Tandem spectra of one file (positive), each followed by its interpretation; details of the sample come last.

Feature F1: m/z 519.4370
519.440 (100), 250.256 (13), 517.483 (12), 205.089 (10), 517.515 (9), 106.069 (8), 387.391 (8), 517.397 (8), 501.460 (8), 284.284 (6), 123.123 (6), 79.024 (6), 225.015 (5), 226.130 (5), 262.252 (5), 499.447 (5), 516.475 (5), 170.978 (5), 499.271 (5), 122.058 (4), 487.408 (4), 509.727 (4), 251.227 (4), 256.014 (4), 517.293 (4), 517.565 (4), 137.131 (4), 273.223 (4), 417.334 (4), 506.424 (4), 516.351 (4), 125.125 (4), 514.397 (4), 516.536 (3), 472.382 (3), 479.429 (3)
No confident match or formula. Retention 784 s.

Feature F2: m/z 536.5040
262.255 (100, C18H32N+), 518.492 (89, C34H64NO2+ (H2O lost)), 264.270 (28, C18H34N+), 280.264 (19, C18H34NO+), 250.254 (17, C17H32N+), 519.494 (16), 263.258 (16), 500.480 (11), 520.507 (8), 252.275 (7), 265.273 (7), 281.268 (6), 282.276 (5), 536.508 (5, precursor), 251.255 (4), 488.492 (4), 533.480 (3), 283.281 (3), 521.505 (2), 501.474 (2)
Likely formula C34H65NO3 ([M+H]+, ion C34H66NO3+). (p = 0.98). Retention 790 s.

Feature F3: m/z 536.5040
518.493 (100, C34H64NO2+ (H2O lost)), 262.254 (67, C18H32N+), 519.496 (34), 264.269 (14, C18H34N+), 263.257 (13), 280.260 (11), 265.274 (8), 250.255 (8, C17H32N+), 500.487 (7, C34H62NO+ (2 H2O lost)), 520.499 (6), 533.460 (5), 282.278 (4), 501.481 (4), 488.472 (3), 252.277 (2), 283.284 (2), 281.264 (2)
Likely formula C34H65NO3 ([M+H]+, ion C34H66NO3+). (p = 0.99). Retention 789 s.

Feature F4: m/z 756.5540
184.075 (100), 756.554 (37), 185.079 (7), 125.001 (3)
Likely formula C42H78NO8P ([M+H]+, ion C42H79NO8P+). (p = 0.98). Retention 781 s.

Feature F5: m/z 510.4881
492.479 (100, C32H62NO2+ (H2O lost)), 264.269 (54, C18H34N+), 493.482 (29), 236.240 (21), 282.279 (13, C18H36NO+), 265.275 (13), 474.468 (12, C32H60NO+ (2 H2O lost)), 237.242 (6), 494.486 (5), 252.266 (5), 254.249 (5, C16H32NO+), 495.488 (3), 224.244 (3), 250.252 (3), 283.283 (2), 510.485 (2, precursor), 462.474 (2), 422.749 (2)
ceramide; Cer 32:1;O2; C32H63NO3; [M+H]+. Only the total of carbons and double bonds is known. Retention 784 s.

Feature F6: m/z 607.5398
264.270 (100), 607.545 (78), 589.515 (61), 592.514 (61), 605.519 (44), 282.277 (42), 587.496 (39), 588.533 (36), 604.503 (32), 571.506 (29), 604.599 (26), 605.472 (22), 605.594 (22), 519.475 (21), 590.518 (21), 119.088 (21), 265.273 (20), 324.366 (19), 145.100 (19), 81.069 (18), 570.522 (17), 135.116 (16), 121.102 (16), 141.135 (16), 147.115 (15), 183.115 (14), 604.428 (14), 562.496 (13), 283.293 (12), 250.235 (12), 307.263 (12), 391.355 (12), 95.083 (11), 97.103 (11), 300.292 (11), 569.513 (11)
No annotation. Retention 784 s.

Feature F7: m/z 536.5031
518.493 (100, C34H64NO2+ (H2O lost)), 262.252 (86, C18H32N+), 519.498 (33), 264.268 (22, C18H34N+), 263.257 (21), 280.264 (16, C18H34NO+), 250.252 (13, C17H32N+), 265.267 (8), 520.496 (8), 500.479 (7), 283.281 (7), 533.460 (5), 236.234 (5), 534.510 (5), 281.259 (4), 264.130 (4), 135.032 (4), 534.457 (4), 412.399 (4), 76.043 (3), 501.483 (3), 136.111 (3), 254.118 (3), 533.537 (3), 504.449 (3), 409.388 (3), 252.256 (3), 263.220 (2), 397.372 (2), 480.405 (2), 81.071 (2), 226.258 (2), 239.235 (2), 488.481 (2), 158.122 (2), 262.162 (2)
Likely formula C34H65NO3 ([M+H]+, ion C34H66NO3+). (p = 0.97). Retention 788 s.

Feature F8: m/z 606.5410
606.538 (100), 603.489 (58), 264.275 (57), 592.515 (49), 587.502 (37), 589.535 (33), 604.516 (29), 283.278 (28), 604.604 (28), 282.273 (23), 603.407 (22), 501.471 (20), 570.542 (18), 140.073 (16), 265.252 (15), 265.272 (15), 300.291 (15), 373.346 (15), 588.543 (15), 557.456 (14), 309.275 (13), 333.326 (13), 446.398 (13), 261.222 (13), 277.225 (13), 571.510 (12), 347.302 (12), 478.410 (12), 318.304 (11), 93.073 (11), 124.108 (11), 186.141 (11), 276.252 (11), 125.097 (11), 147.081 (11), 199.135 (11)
No annotation. Retention 783 s.

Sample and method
Species: Mus musculus
Acquired on: maXis
Genotype: Cd8a knockout
Method: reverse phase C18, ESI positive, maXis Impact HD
Treatment: high-fat diet
Time: 6 months
Health: NASH, obesity, CD8KO
Extract: ethanol-water (9:1)
Strain: C57Bl/6
Material: feces
Antibiotics: none
Study: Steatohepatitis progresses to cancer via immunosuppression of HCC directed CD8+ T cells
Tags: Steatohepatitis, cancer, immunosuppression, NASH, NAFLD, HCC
